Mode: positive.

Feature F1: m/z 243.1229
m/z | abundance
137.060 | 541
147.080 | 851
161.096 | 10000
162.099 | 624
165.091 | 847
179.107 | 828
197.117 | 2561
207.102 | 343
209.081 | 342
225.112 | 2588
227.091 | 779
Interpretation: Ion C12H19O5+, likely [M+H]+ of C12H18O5; structure open. Confidence 0.97. RT = 2.8 min.
Assigned peaks: 227.091: C11H15O5+ (CH4 lost); 225.112: C12H17O4+ (H2O lost); 197.117: C11H17O3+ (CH2O2 lost); 179.107: C11H15O2+ (CH2O2 + H2O lost); 165.091: C10H13O2+ (C2H6O3 lost); 161.096: C11H13O+ (CH6O4 lost); 147.080: C10H11O+ (C2H8O4 lost); 137.060: C8H9O2+

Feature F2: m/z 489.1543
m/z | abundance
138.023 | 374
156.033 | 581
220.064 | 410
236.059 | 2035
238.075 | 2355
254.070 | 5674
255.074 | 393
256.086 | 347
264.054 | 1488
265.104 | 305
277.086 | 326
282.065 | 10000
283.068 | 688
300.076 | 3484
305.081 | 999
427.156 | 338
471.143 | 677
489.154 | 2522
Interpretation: Unassigned. RT = 2.8 min

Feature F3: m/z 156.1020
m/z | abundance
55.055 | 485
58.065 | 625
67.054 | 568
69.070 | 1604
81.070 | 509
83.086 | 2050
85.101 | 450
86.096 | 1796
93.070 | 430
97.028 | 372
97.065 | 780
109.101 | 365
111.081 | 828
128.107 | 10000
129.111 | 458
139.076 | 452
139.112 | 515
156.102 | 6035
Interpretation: Ion C8H14NO2+, likely [M+H]+ of C8H13NO2; structure open. Confidence 0.95. RT = 2.8 min.
Assigned peaks: 156.102: C8H14NO2+ precursor; 139.076: C8H11O2+ (NH3 lost); 128.107: C7H14NO+ (CO lost); 111.081: C7H11O+ (CH3NO lost); 97.065: C6H9O+ (C2H5NO lost); 93.070: C7H9+ (CH5NO2 lost); 86.096: C5H12N+ (C3H2O2 lost); 85.101: C6H13+ (C2HNO2 lost); 83.086: C6H11+ (C2H3NO2 lost); 81.070: C6H9+ (C2H5NO2 lost); 69.070: C5H9+ (C3H5NO2 lost); 67.054: C5H7+ (C3H7NO2 lost); 58.065: C3H8N+ (C5H6O2 lost); 55.055: C4H7+
Candidates for C8H13NO2 [M+H]+, with the chance of each: Bemegride, CCC1(C)CC(=O)NC(=O)C1 (9%); 3-hydroxy-2-(2-methylpropyl)-1,2-dihydropyrrol-5-one, CC(C)CC1NC(=O)C=C1O (9%); 3-butan-2-ylpyrrolidine-2,5-dione, CCC(C)C1CC(=O)NC1=O (9%); something else (73%)

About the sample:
Species: Alternaria
Acquired on: Q Exactive
Sample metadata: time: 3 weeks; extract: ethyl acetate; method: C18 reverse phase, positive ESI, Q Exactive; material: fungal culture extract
Project: Chemical and Genetic Fungal Diversity
Tags: LCMS, ALTERNARIA
Accession: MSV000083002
